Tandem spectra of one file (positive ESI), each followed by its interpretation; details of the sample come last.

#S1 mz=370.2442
m/z 87.0443 23 [C4H7O2+], 89.0599 73 [C4H9O2+], 99.0442 13 [C5H7O2+], 101.0964 19 [C6H13O+], 103.0392 100 [C4H7O3+], 103.0756 30 [C5H11O2+], 114.0664 13, 117.0549 23 [C5H9O3+], 117.0912 38 [C6H13O2+], 118.0946 23, 119.0961 14, 131.0704 8 [C6H11O3+], 133.0862 17, 145.1225 33 [C8H17O2+], 147.0654 11 [C6H11O4+], 147.1018 28 [C7H15O3+], 189.1494 9 [C10H21O3+], 353.2178 17 [C16H33O8+ loss of NH3].
What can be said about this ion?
Ion C16H36NO8+, likely [M+NH4]+ of C16H32O8; structure open. It comes off at 376 s.
Candidates for C16H32O8 [M+NH4]+, with the chance of each: CCCCOCCOCCOCCOCCOCCOCC(=O)O 0.43 | none of these 0.57

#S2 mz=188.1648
m/z 109.1014 26 [C8H13+ loss of C2H9NO2], 110.0603 2, 112.1123 3, 127.1119 67 [C8H15O+ loss of C2H7NO], 170.1542 34 [C10H20NO+ loss of H2O], 171.1382 100 [C10H19O2+ loss of NH3], 188.1647 37 [C10H22NO2+ (precursor)].
What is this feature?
The ion is C10H22NO2+. It comes off at 388 s.

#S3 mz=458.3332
m/z 75.0444 12 [C3H7O2+], 87.0443 32 [C4H7O2+], 89.0599 46 [C4H9O2+], 99.0443 20 [C5H7O2+], 99.0806 20 [C6H11O+], 103.0755 19 [C5H11O2+], 115.0756 17 [C6H11O2+], 117.0548 100 [C5H9O3+], 117.0912 14 [C6H13O2+], 131.0705 87 [C6H11O3+], 133.0861 41, 145.0862 8 [C7H13O3+], 147.1018 10 [C7H15O3+], 161.0811 12 [C7H13O4+], 173.1176 13 [C9H17O3+], 175.0970 10 [C8H15O4+], 187.1332 9 [C10H19O3+], 191.1281 14 [C9H19O4+].
What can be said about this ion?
Ion C21H48NO9+, likely [M+NH4]+ of C21H44O9; structure open. It comes off at 349 s.

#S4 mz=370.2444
m/z 87.0443 15 [C4H7O2+], 89.0599 25 [C4H9O2+], 97.0649 4, 103.0391 11 [C4H7O3+], 131.0705 3, 133.0861 19, 159.1019 100 [C8H15O3+], 177.1125 3, 353.2176 4 [C16H33O8+ loss of NH3].
Identity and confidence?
Ion C16H36NO8+, likely [M+NH4]+ of C16H32O8; structure open. It comes off at 370 s.

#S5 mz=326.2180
m/z 87.0443 13 [C4H7O2+], 89.0599 48 [C4H9O2+], 101.0963 19 [C6H13O+], 103.0392 100 [C4H7O3+], 103.0755 91 [C5H11O2+], 121.0862 9 [C5H13O3+], 124.0758 8, 131.0704 6 [C6H11O3+], 133.0861 12, 145.1225 24 [C8H17O2+], 147.0655 8 [C6H11O4+], 147.1018 10 [C7H15O3+], 189.1488 10 [C10H21O3+], 191.1280 6 [C9H19O4+], 207.1231 11 [C9H19O5+], 209.1386 7 [C9H21O5+], 235.1179 5, 309.1916 21 [C14H29O7+ loss of NH3].
Annotation?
Ion C14H32NO7+, likely [M+NH4]+ of C14H28O7; structure open. It comes off at 364 s.
Candidates for C14H28O7 [M+NH4]+, with the chance of each: 2-[2-[2-[2-(2-butoxyethoxy)ethoxy]ethoxy]ethoxy]acetic acid, CCCCOCCOCCOCCOCCOCC(=O)O 0.46 | none of these 0.54

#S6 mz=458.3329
m/z 89.0599 5 [C4H9O2+], 103.0755 100 [C5H11O2+], 117.0548 18 [C5H9O3+], 117.0911 2, 147.1019 21 [C7H15O3+], 161.1175 10 [C8H17O3+], 205.1434 3.
Identity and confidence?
Ion C21H48NO9+, likely [M+NH4]+ of C21H44O9; structure open. Class: Organooxygen compounds. It comes off at 373 s.

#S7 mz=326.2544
m/z 83.0858 6 [C6H11+], 87.0443 3, 89.0599 100 [C4H9O2+], 101.0963 20 [C6H13O+], 103.0755 4 [C5H11O2+], 107.0705 2, 117.0911 3, 131.1068 5 [C7H15O2+], 133.0861 6, 145.1225 52 [C8H17O2+], 147.1017 3, 177.1125 6 [C8H17O4+], 189.1487 6, 251.1859 3, 309.2276 18 [C15H33O6+ loss of NH3].
What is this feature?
Ion C15H36NO6+, likely [M+NH4]+ of C15H32O6; structure open. Class: Organooxygen compounds. It comes off at 385 s.
Candidates for C15H32O6 [M+NH4]+, with the chance of each: CCCCOCCOCCOCCOCCOCCCO (in silico) 0.09 | CCCCOCCOCCOCCOCCOCC(C)O (in silico) 0.03 | none of these 0.88

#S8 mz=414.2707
m/z 87.0442 4 [C4H7O2+], 89.0599 15 [C4H9O2+], 101.0599 3, 103.0755 9 [C5H11O2+], 113.0599 4, 117.0548 100 [C5H9O3+], 117.0911 3, 131.0705 25 [C6H11O3+], 133.0862 5, 145.0862 3, 147.1018 6 [C7H15O3+], 161.0812 5 [C7H13O4+], 161.1176 3, 175.0970 2, 205.1435 2, 397.2370 2.
Best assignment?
Ion C18H40NO9+, likely [M+NH4]+ of C18H36O9; structure open. It comes off at 343 s.
Candidates for C18H36O9 [M+NH4]+, with the chance of each: COC(=O)COCCOCCOCCOCCOCCOCCOC(C)C 0.19 | CCOCCOCCOCCOCCOCCOCCOCCC(=O)OC 0.08 | none of these 0.73

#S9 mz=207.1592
m/z 83.0856 7 [C6H11+], 89.0597 100 [C4H9O2+], 101.0960 13 [C6H13O+], 107.0702 4, 133.0858 15, 145.1222 4, 151.0964 9 [C6H15O4+ loss of C4H8].
What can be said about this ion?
The ion is C10H23O4+. Class: Organooxygen compounds. It comes off at 314 s.

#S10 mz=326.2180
m/z 87.0443 15 [C4H7O2+], 89.0599 40 [C4H9O2+], 93.0700 3, 97.0649 5 [C6H9O+], 103.0391 13 [C4H7O3+], 117.0912 13 [C6H13O2+], 121.0861 3, 131.0707 5 [C6H11O3+], 133.0861 14, 159.1019 100 [C8H15O3+], 175.1333 4, 177.1124 10 [C8H17O4+], 207.1227 4, 291.1231 3, 294.1815 11, 309.1364 3, 309.1913 6 [C14H29O7+ loss of NH3], 309.2281 4.
Annotation?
Ion C14H32NO7+, likely [M+NH4]+ of C14H28O7; structure open. It comes off at 358 s.

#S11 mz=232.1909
m/z 88.0758 100 [C4H10NO+], 106.0863 17 [C4H12NO2+], 171.1381 71 [C10H19O2+ loss of C2H7NO], 232.1910 25 [C12H26NO3+ (precursor)].
Identity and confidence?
Ion C12H26NO3+, likely [M+H]+ of C12H25NO3; structure open. Class: Fatty Acyls. It comes off at 377 s.
Candidates for C12H25NO3 [M+H]+, with the chance of each: N,N-bis(2-hydroxyethyl)octanamide, CCCCCCCC(=O)N(CCO)CCO 0.41 | 2-(2-hydroxyethylamino)ethyl octanoate, CCCCCCCC(=O)OCCNCCO 0.20 | none of these 0.39

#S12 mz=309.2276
m/z 81.0702 6 [C6H9+], 85.0651 3, 97.0650 4, 99.0806 17 [C6H11O+], 101.0963 4 [C6H13O+], 115.0755 10 [C6H11O2+], 117.0912 100 [C6H13O2+], 157.1224 3, 175.1333 21 [C9H19O3+], 231.1018 2, 233.1748 4 [C12H25O4+ loss of C3H8O2], 245.1177 3, 251.1857 2, 291.1219 3, 309.2264 8 [C15H33O6+ (precursor)].
Annotation?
Ion C15H33O6+, likely [M+H]+ of C15H32O6; structure open. Class: Organooxygen compounds. It comes off at 336 s.
Candidates for C15H32O6 [M+H]+, with the chance of each: PPG (5), CC(O)COC(C)COC(C)COC(C)COC(C)CO 0.19 | OCCCOCCCOCCCOCCCOCCCO 0.10 | CC(O)COCC(C)OC(C)COCC(C)OC(C)CO 0.08 | CC(O)COC(C)COCC(C)OCC(C)OCC(C)O 0.05 | CC(O)COCC(C)OCC(C)OCC(C)OCC(C)O (in silico) 0.03 | none of these 0.55

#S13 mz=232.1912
m/z 88.0758 100 [C4H10NO+], 106.0864 18 [C4H12NO2+], 171.1381 68 [C10H19O2+ loss of C2H7NO], 232.1911 26 [C12H26NO3+ (precursor)].
Best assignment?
Ion C12H26NO3+, likely [M+H]+ of C12H25NO3; structure open. Class: Fatty Acyls. It comes off at 384 s.
Candidates for C12H25NO3 [M+H]+, with the chance of each: N,N-bis(2-hydroxyethyl)octanamide, CCCCCCCC(=O)N(CCO)CCO 0.41 | 2-(2-hydroxyethylamino)ethyl octanoate, CCCCCCCC(=O)OCCNCCO 0.20 | none of these 0.39

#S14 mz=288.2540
m/z 83.0858 2 [C6H11+], 97.1014 2 [C7H13+], 104.0708 17 [C4H10NO2+], 130.0865 1, 209.0536 1, 230.1449 1, 270.2433 44 [C16H32NO2+ loss of H2O], 288.2537 100 [C16H34NO3+ (precursor)].
Annotation?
Ion C16H34NO3+, likely [M+H]+ of C16H33NO3; structure open. It comes off at 350 s.
Candidates for C16H33NO3 [M+H]+, with the chance of each: carboxymethyl-(2-hydroxydodecyl)-dimethylazanium, CCCCCCCCCCC(O)C[N+](C)(C)CC(=O)[O-] 0.30 | none of these 0.70

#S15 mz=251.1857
m/z 83.0857 5 [C6H11+], 89.0597 100 [C4H9O2+ (*CCOCCO)], 101.0961 12 [C6H13O+ (*CCOCCCC)], 107.0703 4 [C4H11O3+ (*OCCOCCO)], 133.0859 28, 145.1223 11 [C8H17O2+ (*CCOCCOCCCC)], 151.0965 3 [C6H15O4+ (*OCCOCCOCCO)], 177.1122 4 [C8H17O4+ (*CCOCCOCCOCCO)], 195.1227 8 [C8H19O5+ (*OCCOCCOCCOCCO)], 251.1855 9 [C12H27O5+ (precursor)].
Identity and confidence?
Putatively Tetraethyleneglycol monobutyl ether (C12H26O5, [M+H]+): CCCCOCCOCCOCCOCCO. It comes off at 334 s.

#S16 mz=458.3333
m/z 75.0445 20 [C3H7O2+], 87.0443 8 [C4H7O2+], 89.0599 11 [C4H9O2+], 97.0650 7 [C6H9O+], 99.0806 9 [C6H11O+], 113.0599 11 [C6H9O2+], 115.0756 24 [C6H11O2+], 117.0549 100 [C5H9O3+], 117.0913 16 [C6H13O2+], 129.0549 13 [C6H9O3+], 131.0705 52 [C6H11O3+], 133.0861 34, 161.0814 8 [C7H13O4+], 173.1176 20 [C9H17O3+], 191.1280 17 [C9H19O4+], 249.1701 7 [C12H25O5+], 441.2036 17, 441.3052 9 [C21H45O9+ loss of NH3].
Identity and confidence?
Ion C21H48NO9+, likely [M+NH4]+ of C21H44O9; structure open. It comes off at 344 s.

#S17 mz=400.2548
m/z 75.0443 25 [C3H7O2+], 89.0598 34 [C4H9O2+], 97.0649 7 [C6H9O+], 99.0805 9 [C6H11O+], 103.0391 7 [C4H7O3+], 103.0754 19 [C5H11O2+], 113.0598 17 [C6H9O2+], 115.0755 25 [C6H11O2+], 117.0547 100 [C5H9O3+], 117.0910 14 [C6H13O2+], 131.0703 10 [C6H11O3+], 133.0860 56, 147.1017 10 [C7H15O3+], 161.0810 14 [C7H13O4+], 173.1174 20 [C9H17O3+], 191.1279 22 [C9H19O4+], 249.1699 8 [C12H25O5+], 383.2652 23.
Annotation?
Ion C17H38NO9+, likely [M+NH4]+ of C17H34O9; structure open. It comes off at 310 s.

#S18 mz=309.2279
m/z 81.0702 19 [C6H9+], 85.0650 9 [C5H9O+], 97.0650 6 [C6H9O+], 99.0806 45 [C6H11O+], 107.0857 6 [C8H11+], 109.0650 6 [C7H9O+], 115.0756 13 [C6H11O2+], 117.0549 6 [C5H9O3+], 117.0912 100 [C6H13O2+], 157.1225 12 [C9H17O2+], 175.1333 22 [C9H19O3+], 203.1068 7, 231.1018 6, 233.1752 6 [C12H25O4+ loss of C3H8O2], 245.1171 7, 263.1288 5, 291.1237 7, 291.1606 9.
Annotation?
Ion C15H33O6+, likely [M+H]+ of C15H32O6; structure open. It comes off at 342 s.

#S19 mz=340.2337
m/z 81.0701 4, 87.0442 11 [C4H7O2+], 89.0600 3, 99.0806 5 [C6H11O+], 101.0599 17 [C5H9O2+], 103.0755 5 [C5H11O2+], 115.0756 4, 117.0548 17 [C5H9O3+], 117.0912 10 [C6H13O2+], 131.0705 67 [C6H11O3+], 143.1069 4, 145.0862 100 [C7H13O3+], 175.0972 3, 175.1333 3, 189.1127 4, 217.1437 7, 261.1700 3, 323.2070 8 [C15H31O7+ loss of NH3].
What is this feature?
Ion C15H34NO7+, likely [M+NH4]+ of C15H30O7; structure open. It comes off at 357 s.

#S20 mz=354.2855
m/z 87.0443 13 [C4H7O2+], 89.0599 5 [C4H9O2+], 99.0806 7 [C6H11O+], 101.0963 3, 115.0756 10 [C6H11O2+], 117.0548 6 [C5H9O3+], 117.0912 100 [C6H13O2+], 131.0705 10 [C6H11O3+], 133.0862 2, 157.1227 2, 175.1332 40 [C9H19O3+], 219.1232 4, 233.1753 12, 309.2277 53 [C15H33O6+ loss of C2H7N].
What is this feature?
Ion C17H40NO6+, likely [M+NH4]+ of C17H36O6; structure open. Class: Organooxygen compounds. It comes off at 329 s.
Candidates for C17H36O6 [M+NH4]+, with the chance of each: CCOCC(C)OCC(C)OCC(C)OCC(C)OCC(C)O 0.43 | CCOC(C)COC(C)COC(C)COC(C)COC(C)CO 0.11 | CCOCCCOCCCOCCCOCCCOCCCO (in silico) 0.03 | none of these 0.43

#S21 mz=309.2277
m/z 97.0650 2, 99.0807 8 [C6H11O+], 101.0963 3, 115.0756 11 [C6H11O2+], 117.0912 100 [C6H13O2+], 157.1228 3, 175.1332 17 [C9H19O3+], 233.1751 4, 309.2272 5 [C15H33O6+ (precursor)].
Annotation?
The ion is C15H33O6+. Class: Organooxygen compounds. It comes off at 330 s.

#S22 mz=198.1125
m/z 95.0856 4, 110.0601 2, 124.0758 100 [C7H10NO+ loss of C3H6O2], 138.0914 20 [C8H12NO+ loss of C2H4O2], 152.1068 2, 166.0864 13 [C9H12NO2+ loss of CH4O], 170.1175 2, 198.1125 43 [C10H16NO3+ (precursor)].
What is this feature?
Ion C10H16NO3+, likely [M+H]+ of C10H15NO3; structure open. It comes off at 302 s.

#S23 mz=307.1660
m/z 97.0649 22 [C6H9O+], 108.0445 21 [C6H6NO+], 122.0602 54 [C7H8NO+], 136.0759 8 [C8H10NO+], 138.0915 46 [C8H12NO+], 140.1071 26 [C8H14NO+], 150.0552 82 [C8H8NO2+], 152.0708 11 [C8H10NO2+], 164.0708 31 [C9H10NO2+], 174.0916 10 [C11H12NO+], 202.1228 10 [C13H16NO+], 216.1027 8 [C13H14NO2+ loss of C3H9NO2], 230.1180 33 [C14H16NO2+ loss of C2H7NO2], 244.1336 35 [C15H18NO2+ loss of CH5NO2], 272.1286 80 [C16H18NO3+ loss of H2O + NH3], 289.1551 100 [C16H21N2O3+ loss of H2O], 290.1391 45 [C16H20NO4+ loss of NH3], 307.1664 20 [C16H23N2O4+ (precursor)].
Which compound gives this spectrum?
The ion is C16H23N2O4+. It comes off at 340 s.

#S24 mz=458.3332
m/z 75.0444 11 [C3H7O2+], 87.0443 28 [C4H7O2+], 89.0599 80 [C4H9O2+], 99.0442 25 [C5H7O2+], 99.0806 18 [C6H11O+], 103.0392 10 [C4H7O3+], 103.0755 21 [C5H11O2+], 115.0756 16 [C6H11O2+], 117.0548 74 [C5H9O3+], 117.0911 24 [C6H13O2+], 131.0704 24 [C6H11O3+], 133.0861 100, 147.1017 14 [C7H15O3+], 161.0812 10 [C7H13O4+], 173.1175 8 [C9H17O3+], 175.1331 9 [C9H19O3+], 191.1281 21 [C9H19O4+], 414.3009 30.
What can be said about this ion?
Ion C21H48NO9+, likely [M+NH4]+ of C21H44O9; structure open. It comes off at 356 s.

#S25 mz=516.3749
m/z 75.0444 18 [C3H7O2+], 87.0443 12 [C4H7O2+], 89.0599 36 [C4H9O2+], 99.0806 9 [C6H11O+], 101.0599 12 [C5H9O2+], 103.0755 23 [C5H11O2+], 113.0599 12 [C6H9O2+], 115.0756 21 [C6H11O2+], 117.0548 37 [C5H9O3+], 117.0911 18 [C6H13O2+], 131.0705 100 [C6H11O3+], 133.0861 47, 145.0862 15 [C7H13O3+], 147.1018 10 [C7H15O3+], 161.1175 7 [C8H17O3+], 173.1175 16 [C9H17O3+], 191.1281 18 [C9H19O4+], 249.1702 7 [C12H25O5+].
What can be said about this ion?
Ion C24H54NO10+, likely [M+NH4]+ of C24H50O10; structure open. Class: Organooxygen compounds. It comes off at 387 s.

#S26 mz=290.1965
m/z 88.0759 66 [C4H10NO+], 97.1014 5 [C7H13+], 99.0806 3, 106.0865 100 [C4H12NO2+], 107.0855 3 [C8H11+], 115.0758 2, 125.0963 7 [C8H13O+], 135.0805 2, 215.1281 3, 229.1438 20 [C12H21O4+ loss of C2H7NO], 240.1600 6, 255.1231 2, 258.1686 7, 272.1864 24 [C14H26NO4+ loss of H2O], 290.1980 20 [C14H28NO5+ (precursor)].
Best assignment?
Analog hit: a known compound | O=C(CCCCCCCCCO)N(CCO)CCO | [M+H]+ | delta +13.9793 | +O -H2. So [M+H]+ of C14H27NO5. Treat the relationship as a lead only. It comes off at 326 s.

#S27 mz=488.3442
m/z 83.0858 5, 87.0443 10 [C4H7O2+], 89.0599 92 [C4H9O2+], 103.0755 3, 107.0703 2, 117.0548 18, 117.0912 2, 131.0706 4 [C6H11O3+], 131.1070 4, 133.0862 100, 175.0969 4 [C8H15O4+], 177.1125 14 [C8H17O4+], 221.1388 8 [C10H21O5+], 239.1497 5 [C10H23O6+], 279.1813 3, 331.1291 6, 371.2285 4, 471.3204 3.
Annotation?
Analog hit: undecaethylene glycol | OCCOCCOCCOCCOCCOCCOCCOCCOCCOCCOCCO | [M+NH4]+ | delta -31.9898 | -O2. Formula C22H46O10, [M+NH4]+. Probably two oxygens fewer; the site is not known. The link is tentative. It comes off at 340 s.

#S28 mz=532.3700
m/z 87.0443 3, 89.0599 16 [C4H9O2+], 103.0755 4, 117.0548 100 [C5H9O3+], 131.0705 2, 133.0861 11, 147.1018 3, 161.0811 11 [C7H13O4+], 177.1124 3.
What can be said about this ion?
Ion C24H54NO11+, likely [M+NH4]+ of C24H50O11; structure open. Class: Organooxygen compounds. It comes off at 339 s.
Candidates for C24H50O11 [M+NH4]+, with the chance of each: COCCOCCOCCOCCOCCOCCOCCOCCOCCOCCOC(C)C 0.19 | none of these 0.81

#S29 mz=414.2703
m/z 87.0443 17 [C4H7O2+], 89.0599 32 [C4H9O2+], 97.0650 3, 103.0391 12 [C4H7O3+], 131.0705 3, 133.0861 19, 159.1019 100 [C8H15O3+], 177.1125 6 [C8H17O4+], 397.2438 5 [C18H37O9+ loss of NH3].
What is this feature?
Ion C18H40NO9+, likely [M+NH4]+ of C18H36O9; structure open. Class: Carboxylic acids and derivatives. It comes off at 382 s.
Candidates for C18H36O9 [M+NH4]+, with the chance of each: CCCCOC(=O)COCCOCCOCCOCCOCCOCCO 0.34 | C=COCCOCCOCCOCCOCCOCCOCCOCCO 0.04 | none of these 0.62

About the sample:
Source given for the study: environmental samples
Mass spectrometer: Q Exactive
Preparation in this study: Water and aerosol filter extracts cleaned up by PPL solid-phase extraction, analysed by non-targeted LC-MS/MS on a Q Exactive.
Sample: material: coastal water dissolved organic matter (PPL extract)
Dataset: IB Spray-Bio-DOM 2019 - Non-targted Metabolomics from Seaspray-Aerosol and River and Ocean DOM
